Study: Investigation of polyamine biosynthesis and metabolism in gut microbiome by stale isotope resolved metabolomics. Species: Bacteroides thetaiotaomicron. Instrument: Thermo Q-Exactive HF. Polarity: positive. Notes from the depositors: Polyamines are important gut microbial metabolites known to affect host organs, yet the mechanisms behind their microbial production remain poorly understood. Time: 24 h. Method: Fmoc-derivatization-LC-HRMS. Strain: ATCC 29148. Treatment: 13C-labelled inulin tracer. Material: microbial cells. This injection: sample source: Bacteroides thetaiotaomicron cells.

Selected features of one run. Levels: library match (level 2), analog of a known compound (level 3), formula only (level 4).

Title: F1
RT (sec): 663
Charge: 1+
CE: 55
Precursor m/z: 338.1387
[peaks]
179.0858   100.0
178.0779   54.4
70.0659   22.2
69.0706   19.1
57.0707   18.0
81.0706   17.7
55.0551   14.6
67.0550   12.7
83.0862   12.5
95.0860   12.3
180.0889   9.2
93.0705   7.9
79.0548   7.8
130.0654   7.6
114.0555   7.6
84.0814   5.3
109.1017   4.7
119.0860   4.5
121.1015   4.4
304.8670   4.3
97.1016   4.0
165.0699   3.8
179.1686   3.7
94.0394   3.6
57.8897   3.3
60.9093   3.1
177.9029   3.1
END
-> Ion formula C20H20NO4+; adduct and structure open. Class: Fluorenes. Confidence 1.00.
Peaks:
- 55.0551 C4H7+
- 57.0707 C4H9+
- 67.0550 C5H7+
- 69.0706 C5H9+
- 70.0659 C4H8N+
- 79.0548 C6H7+
- 81.0706 C6H9+
- 83.0862 C6H11+
- 84.0814 C5H10N+
- 93.0705 C7H9+
- 95.0860 C7H11+
- 109.1017 C8H13+
- 114.0555 C5H8NO2+
- 119.0860 C9H11+
- 121.1015 C9H13+
- 130.0654 C9H8N+
- 178.0779 C14H10+•
- 179.0858 C14H11+

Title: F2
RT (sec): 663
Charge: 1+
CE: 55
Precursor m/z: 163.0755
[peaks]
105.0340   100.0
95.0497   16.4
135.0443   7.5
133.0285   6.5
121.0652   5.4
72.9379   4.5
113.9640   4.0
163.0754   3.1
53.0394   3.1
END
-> Ion formula C10H11O2+; adduct and structure open. Class: Organooxygen compounds. Confidence 1.00.
Peaks:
- 95.0497 C6H7O+ (C4H4O lost)
- 105.0340 C7H5O+ (C3H6O lost)
- 121.0652 C8H9O+ (C2H2O lost)
- 133.0285 C8H5O2+ (C2H6 lost)
- 135.0443 C8H7O2+ (C2H4 lost)
- 163.0754 C10H11O2+ precursor

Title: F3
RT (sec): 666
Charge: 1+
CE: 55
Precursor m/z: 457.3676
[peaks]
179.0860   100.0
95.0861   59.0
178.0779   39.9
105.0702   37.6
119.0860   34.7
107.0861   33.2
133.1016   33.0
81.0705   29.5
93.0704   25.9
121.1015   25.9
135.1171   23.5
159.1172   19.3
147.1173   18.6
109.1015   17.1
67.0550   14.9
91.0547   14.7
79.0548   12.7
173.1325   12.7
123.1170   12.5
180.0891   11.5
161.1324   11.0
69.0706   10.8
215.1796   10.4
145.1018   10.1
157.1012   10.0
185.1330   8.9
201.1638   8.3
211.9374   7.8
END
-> Ion formula C30H49O3+; adduct and structure open. Class: Prenol lipids. Confidence 1.00.
Peaks:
- 67.0550 C5H7+
- 69.0706 C5H9+
- 79.0548 C6H7+
- 81.0705 C6H9+
- 91.0547 C7H7+
- 93.0704 C7H9+
- 95.0861 C7H11+
- 105.0702 C8H9+
- 107.0861 C8H11+
- 109.1015 C8H13+
- 119.0860 C9H11+
- 121.1015 C9H13+
- 123.1170 C9H15+
- 133.1016 C10H13+
- 135.1171 C10H15+
- 145.1018 C11H13+
- 147.1173 C11H15+
- 157.1012 C12H13+
- 159.1172 C12H15+
- 161.1324 C12H17+
- 173.1325 C13H17+
- 178.0779 C14H10+•
- 179.0860 C14H11+
- 185.1330 C14H17+
- 201.1638 C15H21+
- 215.1796 C16H23+

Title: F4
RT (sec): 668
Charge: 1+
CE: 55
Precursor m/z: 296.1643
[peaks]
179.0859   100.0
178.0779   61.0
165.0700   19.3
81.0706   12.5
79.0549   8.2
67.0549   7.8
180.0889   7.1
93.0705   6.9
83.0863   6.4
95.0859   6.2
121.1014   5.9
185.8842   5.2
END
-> Ion formula C19H22NO2+; adduct and structure open. Confidence 0.98.
Peaks:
- 67.0549 C5H7+
- 79.0549 C6H7+
- 81.0706 C6H9+
- 83.0863 C6H11+
- 93.0705 C7H9+
- 95.0859 C7H11+
- 121.1014 C9H13+
- 165.0700 C13H9+
- 178.0779 C14H10+•
- 179.0859 C14H11+

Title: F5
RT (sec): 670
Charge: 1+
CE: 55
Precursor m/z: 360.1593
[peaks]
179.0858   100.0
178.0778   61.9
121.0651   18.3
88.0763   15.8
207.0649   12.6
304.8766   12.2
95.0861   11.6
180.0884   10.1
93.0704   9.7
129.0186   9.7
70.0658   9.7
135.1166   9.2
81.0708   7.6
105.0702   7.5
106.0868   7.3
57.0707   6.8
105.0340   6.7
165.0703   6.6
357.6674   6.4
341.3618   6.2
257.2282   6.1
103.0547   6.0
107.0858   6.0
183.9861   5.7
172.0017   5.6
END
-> Ion C23H22NO3+, likely [M+H]+ of C23H21NO3; structure open. Class: Fluorenes. Confidence 0.93.
Peaks:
- 57.0707 C4H9+
- 70.0658 C4H8N+
- 81.0708 C6H9+
- 88.0763 C4H10NO+
- 93.0704 C7H9+
- 95.0861 C7H11+
- 103.0547 C8H7+
- 105.0340 C7H5O+
- 105.0702 C8H9+
- 106.0868 C4H12NO2+
- 107.0858 C8H11+
- 121.0651 C8H9O+
- 135.1166 C10H15+
- 165.0703 C13H9+
- 178.0778 C14H10+•
- 179.0858 C14H11+
Structure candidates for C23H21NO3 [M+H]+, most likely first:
- 9H-fluoren-9-ylmethyl N-[2-(4-hydroxyphenyl)ethyl]carbamate, O=C(NCCc1ccc(O)cc1)OCC1c2ccccc2-c2ccccc21 (in silico), p=0.09
- O=C(NC(CO)c1ccccc1)OCC1c2ccccc2-c2ccccc21, p=0.05
- CC(NC(=O)OCC1c2ccccc2-c2ccccc21)c1ccc(O)cc1, p=0.04
- something else, p=0.82

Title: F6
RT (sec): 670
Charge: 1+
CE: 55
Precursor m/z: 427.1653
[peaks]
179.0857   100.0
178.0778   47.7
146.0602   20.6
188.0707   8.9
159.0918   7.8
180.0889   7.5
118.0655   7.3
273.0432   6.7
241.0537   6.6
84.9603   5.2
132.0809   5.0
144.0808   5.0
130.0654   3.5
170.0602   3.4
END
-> C26H22N2O4, [M+H]+, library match (level 2). SMILES O=C(NC(Cc1c[nH]c2ccccc12)C(=O)O)OCC1c2ccccc2-c2ccccc21.
Peaks:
- 118.0655 C8H8N+ (*c1c[nH]c2ccccc12)
- 130.0654 C9H8N+ indolylmethyl (quinolinium)
- 132.0809 C9H10N+ (*Cc1c[nH]c2ccccc12)
- 144.0808 C10H10N+
- 146.0602 C9H8NO+
- 159.0918 C10H11N2+ tryptophan immonium
- 170.0602 C11H8NO+
- 178.0778 C14H10+•
- 179.0857 C14H11+ (*CC1c2ccccc2-c2ccccc21)
- 188.0707 C11H10NO2+ (*C(Cc1c[nH]c2ccccc12)C(=O)O)

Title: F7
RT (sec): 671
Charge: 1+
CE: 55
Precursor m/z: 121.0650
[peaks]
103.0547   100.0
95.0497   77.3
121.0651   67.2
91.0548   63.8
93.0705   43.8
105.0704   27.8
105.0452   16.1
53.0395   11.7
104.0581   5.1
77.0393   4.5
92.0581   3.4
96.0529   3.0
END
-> Ion formula C8H9O+; adduct and structure open. May be an in-source fragment. Confidence 1.00.
Peaks:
- 53.0395 C4H5+ (C4H4O lost)
- 77.0393 C6H5+ (C2H4O lost)
- 91.0548 C7H7+ (CH2O lost)
- 93.0705 C7H9+ (CO lost)
- 95.0497 C6H7O+ (C2H2 lost)
- 103.0547 C8H7+ (H2O lost)
- 121.0651 C8H9O+ precursor

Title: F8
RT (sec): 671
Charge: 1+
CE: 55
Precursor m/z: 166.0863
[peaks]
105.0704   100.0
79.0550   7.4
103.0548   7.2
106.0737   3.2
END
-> Ion formula C9H12NO2+; adduct and structure open. Confidence 1.00.
Peaks:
- 79.0550 C6H7+ (C3H5NO2 lost)
- 103.0548 C8H7+ (CH5NO2 lost)
- 105.0704 C8H9+ (CH3NO2 lost)

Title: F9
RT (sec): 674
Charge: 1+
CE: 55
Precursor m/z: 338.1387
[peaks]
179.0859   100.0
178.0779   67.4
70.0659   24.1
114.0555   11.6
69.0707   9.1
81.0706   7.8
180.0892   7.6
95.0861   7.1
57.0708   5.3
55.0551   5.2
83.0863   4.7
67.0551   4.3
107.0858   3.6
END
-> Ion formula C20H20NO4+; adduct and structure open. Class: Fluorenes. Confidence 1.00.
Peaks:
- 55.0551 C4H7+
- 57.0708 C4H9+
- 67.0551 C5H7+
- 69.0707 C5H9+
- 70.0659 C4H8N+
- 81.0706 C6H9+
- 83.0863 C6H11+
- 95.0861 C7H11+
- 114.0555 C5H8NO2+
- 178.0779 C14H10+•
- 179.0859 C14H11+

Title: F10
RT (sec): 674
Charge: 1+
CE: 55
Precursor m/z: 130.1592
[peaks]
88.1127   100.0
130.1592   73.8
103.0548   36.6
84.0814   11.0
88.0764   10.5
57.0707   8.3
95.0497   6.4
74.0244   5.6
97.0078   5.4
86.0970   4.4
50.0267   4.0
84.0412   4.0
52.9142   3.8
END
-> Ion formula C8H20N+; adduct and structure open. Class: Organonitrogen compounds. Confidence 0.98.
Peaks:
- 57.0707 C4H9+ (C4H11N lost)
- 86.0970 C5H12N+ (C3H8 lost)
- 88.1127 C5H14N+ (C3H6 lost)
- 130.1592 C8H20N+ precursor

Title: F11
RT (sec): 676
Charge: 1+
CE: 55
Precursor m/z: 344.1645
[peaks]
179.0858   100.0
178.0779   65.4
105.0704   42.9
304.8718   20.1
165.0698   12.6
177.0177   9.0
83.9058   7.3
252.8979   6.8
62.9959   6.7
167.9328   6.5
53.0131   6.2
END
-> Ion formula C23H22NO2+; adduct and structure open. Class: Fluorenes. Confidence 0.99.
Peaks:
- 105.0704 C8H9+
- 165.0698 C13H9+
- 178.0779 C14H10+•
- 179.0858 C14H11+

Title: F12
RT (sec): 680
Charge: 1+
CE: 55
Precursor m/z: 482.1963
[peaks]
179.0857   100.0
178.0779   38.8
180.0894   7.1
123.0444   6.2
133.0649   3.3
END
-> Level 4: C30H27NO5 | [M+H]+.
Peaks:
- 123.0444 C7H7O2+
- 178.0779 C14H10+•
- 179.0857 C14H11+

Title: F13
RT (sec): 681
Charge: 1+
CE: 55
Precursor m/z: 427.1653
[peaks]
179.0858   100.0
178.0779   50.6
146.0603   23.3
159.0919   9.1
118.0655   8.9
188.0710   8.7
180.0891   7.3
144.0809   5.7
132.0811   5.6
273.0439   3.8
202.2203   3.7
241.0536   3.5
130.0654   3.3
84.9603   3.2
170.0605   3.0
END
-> Level 2: C26H22N2O4 | [M+H]+ | O=C(NC(Cc1c[nH]c2ccccc12)C(=O)O)OCC1c2ccccc2-c2ccccc21.
Peaks:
- 118.0655 C8H8N+ (*c1c[nH]c2ccccc12)
- 130.0654 C9H8N+ indolylmethyl (quinolinium)
- 132.0811 C9H10N+ (*Cc1c[nH]c2ccccc12)
- 144.0809 C10H10N+
- 146.0603 C9H8NO+
- 159.0919 C10H11N2+ tryptophan immonium
- 170.0605 C11H8NO+
- 178.0779 C14H10+•
- 179.0858 C14H11+ (*CC1c2ccccc2-c2ccccc21)
- 188.0710 C11H10NO2+ (*C(Cc1c[nH]c2ccccc12)C(=O)O)

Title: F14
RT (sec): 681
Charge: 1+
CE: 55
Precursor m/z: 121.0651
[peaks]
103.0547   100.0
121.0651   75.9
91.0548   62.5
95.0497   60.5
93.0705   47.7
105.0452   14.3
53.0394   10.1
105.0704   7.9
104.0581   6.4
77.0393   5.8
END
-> Ion formula C8H9O+; adduct and structure open. May be an in-source fragment. Confidence 1.00.
Peaks:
- 53.0394 C4H5+ (C4H4O lost)
- 77.0393 C6H5+ (C2H4O lost)
- 91.0548 C7H7+ (CH2O lost)
- 93.0705 C7H9+ (CO lost)
- 95.0497 C6H7O+ (C2H2 lost)
- 103.0547 C8H7+ (H2O lost)
- 121.0651 C8H9O+ precursor

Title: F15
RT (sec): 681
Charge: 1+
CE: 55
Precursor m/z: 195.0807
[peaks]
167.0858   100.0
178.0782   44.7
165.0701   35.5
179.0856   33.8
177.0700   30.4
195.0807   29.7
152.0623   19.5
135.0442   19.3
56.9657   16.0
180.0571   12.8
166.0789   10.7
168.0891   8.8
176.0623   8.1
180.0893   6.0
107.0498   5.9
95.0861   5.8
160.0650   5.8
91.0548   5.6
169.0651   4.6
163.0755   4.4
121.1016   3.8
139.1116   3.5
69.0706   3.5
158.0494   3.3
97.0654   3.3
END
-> Ion C14H11O+, likely [M+H]+ of C14H10O; structure open. Confidence 0.73.
Peaks:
- 91.0548 C7H7+
- 107.0498 C7H7O+ (C7H4 lost)
- 152.0623 C12H8+•
- 165.0701 C13H9+ (CH2O lost)
- 166.0789 C13H10+•
- 167.0858 C13H11+ (CO lost)
- 169.0651 C12H9O+ (C2H2 lost)
- 177.0700 C14H9+ (H2O lost)
- 178.0782 C14H10+•
- 180.0571 C13H8O+•
- 195.0807 C14H11O+ precursor
Structure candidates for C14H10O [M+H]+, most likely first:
- 9-phenanthrol, Oc1cc2ccccc2c2ccccc12, p=0.06
- 9,10-epoxy-9,10-dihydrophenanthrene, c1ccc2c(c1)-c1ccccc1C1OC21, p=0.04
- 1-Hydroxyphenanthrene, Oc1cccc2c1ccc1ccccc12, p=0.03
- something else, p=0.87

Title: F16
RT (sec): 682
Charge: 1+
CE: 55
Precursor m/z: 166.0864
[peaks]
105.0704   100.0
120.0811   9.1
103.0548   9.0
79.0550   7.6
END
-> Ion formula C9H12NO2+; adduct and structure open. Confidence 1.00.
Peaks:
- 79.0550 C6H7+ (C3H5NO2 lost)
- 103.0548 C8H7+ (CH5NO2 lost)
- 105.0704 C8H9+ (CH3NO2 lost)
- 120.0811 C8H10N+ (CH2O2 lost)

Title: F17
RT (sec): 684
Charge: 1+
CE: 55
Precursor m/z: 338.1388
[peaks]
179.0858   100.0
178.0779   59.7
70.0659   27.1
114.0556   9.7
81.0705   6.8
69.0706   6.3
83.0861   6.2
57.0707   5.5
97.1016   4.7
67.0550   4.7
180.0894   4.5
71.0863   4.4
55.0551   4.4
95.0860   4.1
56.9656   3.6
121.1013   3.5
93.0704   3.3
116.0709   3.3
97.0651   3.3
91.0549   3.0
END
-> Ion formula C20H20NO4+; adduct and structure open. Class: Fluorenes. Confidence 1.00.
Peaks:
- 55.0551 C4H7+
- 57.0707 C4H9+
- 67.0550 C5H7+
- 69.0706 C5H9+
- 70.0659 C4H8N+
- 71.0863 C5H11+
- 81.0705 C6H9+
- 83.0861 C6H11+
- 95.0860 C7H11+
- 97.1016 C7H13+
- 114.0556 C5H8NO2+
- 178.0779 C14H10+•
- 179.0858 C14H11+

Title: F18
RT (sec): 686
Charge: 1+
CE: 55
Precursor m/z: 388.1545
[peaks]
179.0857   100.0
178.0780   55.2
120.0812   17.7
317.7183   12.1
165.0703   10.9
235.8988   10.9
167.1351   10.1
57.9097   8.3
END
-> Ion formula C24H22NO4+; adduct and structure open. Confidence 1.00.
Peaks:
- 120.0812 C8H10N+
- 165.0703 C13H9+
- 178.0780 C14H10+•
- 179.0857 C14H11+

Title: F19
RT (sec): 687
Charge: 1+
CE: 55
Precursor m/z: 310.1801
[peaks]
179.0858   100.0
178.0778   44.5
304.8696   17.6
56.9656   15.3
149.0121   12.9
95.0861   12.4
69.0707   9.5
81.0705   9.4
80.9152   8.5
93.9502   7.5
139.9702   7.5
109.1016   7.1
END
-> Ion formula C20H24NO2+; adduct and structure open. Confidence 1.00.
Peaks:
- 69.0707 C5H9+
- 81.0705 C6H9+
- 95.0861 C7H11+
- 109.1016 C8H13+
- 178.0778 C14H10+•
- 179.0858 C14H11+

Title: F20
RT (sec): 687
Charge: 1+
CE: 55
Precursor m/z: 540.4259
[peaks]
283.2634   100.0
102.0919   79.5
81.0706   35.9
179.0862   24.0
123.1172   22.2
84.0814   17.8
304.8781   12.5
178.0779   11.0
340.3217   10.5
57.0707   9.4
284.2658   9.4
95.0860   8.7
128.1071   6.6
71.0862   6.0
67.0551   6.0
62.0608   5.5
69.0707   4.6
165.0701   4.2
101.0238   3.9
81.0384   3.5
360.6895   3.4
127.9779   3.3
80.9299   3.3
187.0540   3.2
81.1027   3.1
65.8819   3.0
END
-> Ion formula C31H58NO6+; adduct and structure open. Confidence 0.97.
Peaks:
- 57.0707 C4H9+
- 62.0608 C2H8NO+
- 67.0551 C5H7+
- 69.0707 C5H9+
- 71.0862 C5H11+
- 81.0706 C6H9+
- 84.0814 C5H10N+
- 95.0860 C7H11+
- 102.0919 C5H12NO+
- 123.1172 C9H15+
- 128.1071 C7H14NO+
- 165.0701 C13H9+
- 178.0779 C14H10+•
- 179.0862 C14H11+
- 283.2634 C18H35O2+
- 340.3217 C21H42NO2+

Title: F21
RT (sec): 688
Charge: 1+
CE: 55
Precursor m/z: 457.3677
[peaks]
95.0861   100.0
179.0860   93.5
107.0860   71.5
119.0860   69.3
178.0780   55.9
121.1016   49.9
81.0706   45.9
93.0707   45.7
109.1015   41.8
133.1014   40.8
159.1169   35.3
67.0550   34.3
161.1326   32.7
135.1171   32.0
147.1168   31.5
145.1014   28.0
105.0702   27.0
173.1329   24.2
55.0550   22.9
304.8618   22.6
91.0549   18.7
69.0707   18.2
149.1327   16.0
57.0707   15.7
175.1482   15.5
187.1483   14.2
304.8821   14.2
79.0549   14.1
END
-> Ion formula C30H49O3+; adduct and structure open. Class: Prenol lipids. Confidence 1.00.
Peaks:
- 55.0550 C4H7+
- 57.0707 C4H9+
- 67.0550 C5H7+
- 69.0707 C5H9+
- 79.0549 C6H7+
- 81.0706 C6H9+
- 91.0549 C7H7+
- 93.0707 C7H9+
- 95.0861 C7H11+
- 105.0702 C8H9+
- 107.0860 C8H11+
- 109.1015 C8H13+
- 119.0860 C9H11+
- 121.1016 C9H13+
- 133.1014 C10H13+
- 135.1171 C10H15+
- 145.1014 C11H13+
- 147.1168 C11H15+
- 149.1327 C11H17+
- 159.1169 C12H15+
- 161.1326 C12H17+
- 173.1329 C13H17+
- 175.1482 C13H19+
- 178.0780 C14H10+•
- 179.0860 C14H11+
- 187.1483 C14H19+

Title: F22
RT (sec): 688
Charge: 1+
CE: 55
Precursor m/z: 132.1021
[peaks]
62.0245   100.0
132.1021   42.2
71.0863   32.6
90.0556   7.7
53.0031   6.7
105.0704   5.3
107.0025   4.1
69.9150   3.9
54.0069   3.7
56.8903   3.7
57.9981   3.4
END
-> Ion C6H14NO2+, likely [M+H]+ of C6H13NO2; structure open. Confidence 0.98.
Peaks:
- 53.0031 C3HO+ (C3H13NO lost)
- 62.0245 CH4NO2+ (C5H10 lost)
- 71.0863 C5H11+ (CH3NO2 lost)
- 90.0556 C3H8NO2+ (C3H6 lost)
- 132.1021 C6H14NO2+ precursor
